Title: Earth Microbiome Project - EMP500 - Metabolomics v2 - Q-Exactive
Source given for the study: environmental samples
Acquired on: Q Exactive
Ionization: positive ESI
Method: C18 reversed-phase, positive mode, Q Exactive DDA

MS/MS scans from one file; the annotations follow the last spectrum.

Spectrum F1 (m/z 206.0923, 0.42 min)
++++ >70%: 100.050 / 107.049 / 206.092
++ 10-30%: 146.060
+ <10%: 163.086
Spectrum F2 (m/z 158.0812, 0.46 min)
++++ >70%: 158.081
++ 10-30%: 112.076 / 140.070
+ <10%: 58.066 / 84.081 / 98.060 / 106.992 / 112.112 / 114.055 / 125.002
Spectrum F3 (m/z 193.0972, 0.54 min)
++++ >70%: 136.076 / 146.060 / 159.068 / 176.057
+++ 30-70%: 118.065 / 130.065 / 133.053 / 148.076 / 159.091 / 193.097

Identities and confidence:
F1 (206.0923): Ion C10H12N3O2+, likely [M+H]+ of C10H11N3O2; structure open.
Ranked candidates for C10H11N3O2 [M+H]+: 4-[2-(5-amino-1,3,4-oxadiazol-2-yl)ethyl]phenol, Nc1nnc(CCc2ccc(O)cc2)o1: 0.09; 2-[[(3-methyl-1,2,4-oxadiazol-5-yl)amino]methyl]phenol, Cc1noc(NCc2ccccc2O)n1: 0.03; not listed: 0.88
Assigned peaks: 100.050 C3H6N3O+; 107.049 C7H7O+; 146.060 C9H8NO+; 163.086 C9H11N2O+; 206.092 C10H12N3O2+ (precursor)
F2 (158.0812): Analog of Levetiracetam acid (CCC(C(=O)O)N1CCCC1=O); mass difference -14.0157, -CH2. Likely C7H11NO3, observed as [M+H]+. The formula is firmer than the structure.
Assigned peaks: 58.066 C3H8N+; 84.081 C5H10N+; 98.060 C5H8NO+; 112.076 C6H10NO+; 140.070 C7H10NO2+; 158.081 C7H12NO3+ (precursor)
F3 (193.0972): Ion C10H13N2O2+, likely [M+H]+ of C10H12N2O2; structure open.
Ranked candidates for C10H12N2O2 [M+H]+: 3-[2-(hydroxyamino)ethyl]-1H-indol-5-ol, ONCCc1c[nH]c2ccc(O)cc12: 0.45; 2-(5-hydroperoxy-1H-indol-3-yl)ethanamine, NCCc1c[nH]c2ccc(OO)cc12: 0.10; not listed: 0.45
Assigned peaks: 118.065 C8H8N+; 130.065 C9H8N+; 133.053 C8H7NO+•; 136.076 C8H10NO+; 146.060 C9H8NO+; 148.076 C9H10NO+; 159.068 C10H9NO+•; 193.097 C10H13N2O2+ (precursor)
